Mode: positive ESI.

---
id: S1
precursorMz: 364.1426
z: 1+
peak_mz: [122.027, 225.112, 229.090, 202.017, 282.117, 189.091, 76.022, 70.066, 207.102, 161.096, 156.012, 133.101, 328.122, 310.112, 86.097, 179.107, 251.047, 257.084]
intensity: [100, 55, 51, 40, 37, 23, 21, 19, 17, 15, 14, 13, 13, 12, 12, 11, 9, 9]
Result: C15H26NO7S+; most likely C15H25NO7S as [M+H]+. No structure assigned. Class: Carboxylic acids and derivatives. It comes off at 10.0 min.
Assigned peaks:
- 70.066 = C4H8N+
- 76.022 = C2H6NS+
- 86.097 = C5H12N+
- 122.027 = C3H8NO2S+
- 133.101 = C10H13+
- 156.012 = C6H6NO2S+
- 161.096 = C11H13O+
- 179.107 = C11H15O2+
- 189.091 = C12H13O2+
- 202.017 = C7H8NO4S+
- 207.102 = C12H15O3+
- 225.112 = C12H17O4+
- 229.090 = C11H17O3S+
- 257.084 = C12H17O4S+
- 282.117 = C14H20NO3S+ (CH6O4 lost)
- 310.112 = C15H20NO4S+ (3 H2O lost)
- 328.122 = C15H22NO5S+ (2 H2O lost)

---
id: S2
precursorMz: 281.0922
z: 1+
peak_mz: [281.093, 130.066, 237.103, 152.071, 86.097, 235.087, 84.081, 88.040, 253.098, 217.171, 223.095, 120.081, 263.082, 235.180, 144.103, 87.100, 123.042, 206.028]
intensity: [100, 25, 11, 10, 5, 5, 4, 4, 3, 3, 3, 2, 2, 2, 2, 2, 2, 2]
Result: Formula C16H12N2O3 ([M+H]+), rings plus double bonds: 12. No structure assigned. It comes off at 10.0 min.
Assigned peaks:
- 88.040 = C3H6NO2+
- 130.066 = C9H8N+
- 235.087 = C15H11N2O+ (CH2O2 lost)
- 237.103 = C15H13N2O+ (CO2 lost)
- 253.098 = C15H13N2O2+ (CO lost)
- 263.082 = C16H11N2O2+ (H2O lost)
- 281.093 = C16H13N2O3+ precursor

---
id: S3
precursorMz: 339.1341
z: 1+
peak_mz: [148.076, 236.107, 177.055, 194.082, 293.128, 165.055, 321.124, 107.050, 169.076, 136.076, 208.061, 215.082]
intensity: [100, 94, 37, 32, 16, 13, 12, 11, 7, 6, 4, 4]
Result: C19H19N2O4+; most likely C19H18N2O4 as [M+H]+. No structure assigned. Class: Carboxylic acids and derivatives. It comes off at 10.0 min.
Ranked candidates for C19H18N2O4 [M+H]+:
- O=C(CNC(Cc1ccc(O)cc1)C(=O)O)c1c[nH]c2ccccc12 (in silico) (0.11)
- other (0.89)
Assigned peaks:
- 107.050 = C7H7O+
- 136.076 = C8H10NO+
- 148.076 = C9H10NO+
- 165.055 = C9H9O3+
- 169.076 = C11H9N2+
- 177.055 = C10H9O3+
- 194.082 = C10H12NO3+
- 208.061 = C10H10NO4+
- 215.082 = C12H11N2O2+
- 236.107 = C16H14NO+
- 321.124 = C19H17N2O3+ (H2O lost)

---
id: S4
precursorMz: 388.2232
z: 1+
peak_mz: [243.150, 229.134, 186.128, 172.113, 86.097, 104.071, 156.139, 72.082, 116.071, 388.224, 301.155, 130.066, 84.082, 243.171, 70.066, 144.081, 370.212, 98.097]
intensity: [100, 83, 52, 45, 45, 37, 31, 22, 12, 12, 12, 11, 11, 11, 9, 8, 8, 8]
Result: C21H30N3O4+; most likely C21H29N3O4 as [M+H]+. No structure assigned. It comes off at 10.0 min.
Assigned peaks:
- 70.066 = C4H8N+
- 72.082 = C4H10N+
- 84.082 = C5H10N+
- 86.097 = C5H12N+
- 98.097 = C6H12N+
- 104.071 = C4H10NO2+
- 116.071 = C5H10NO2+
- 130.066 = C9H8N+
- 144.081 = C10H10N+
- 156.139 = C9H18NO+
- 172.113 = C12H14N+
- 186.128 = C13H16N+
- 229.134 = C14H17N2O+
- 243.150 = C15H19N2O+
- 243.171 = C12H23N2O3+
- 301.155 = C17H21N2O3+ (C4H9NO lost)
- 388.224 = C21H30N3O4+ precursor

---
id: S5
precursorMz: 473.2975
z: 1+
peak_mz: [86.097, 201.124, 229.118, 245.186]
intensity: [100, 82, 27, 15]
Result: Composition C22H41N4O7+; not identified further. Class: Polypeptides. It comes off at 10.0 min.
Assigned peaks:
- 86.097 = C5H12N+
- 201.124 = C9H17N2O3+
- 229.118 = C10H17N2O4+
- 245.186 = C12H25N2O3+

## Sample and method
Organism or sample type: Mus musculus
Instrument: Q-Exactive
Study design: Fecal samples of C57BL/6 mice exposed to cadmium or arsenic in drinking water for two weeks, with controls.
Medium: drinking water
Time: 2 weeks exposure
Strain: C57BL/6
Method: nanoLC Q-Exactive positive DDA
Material: feces
Title: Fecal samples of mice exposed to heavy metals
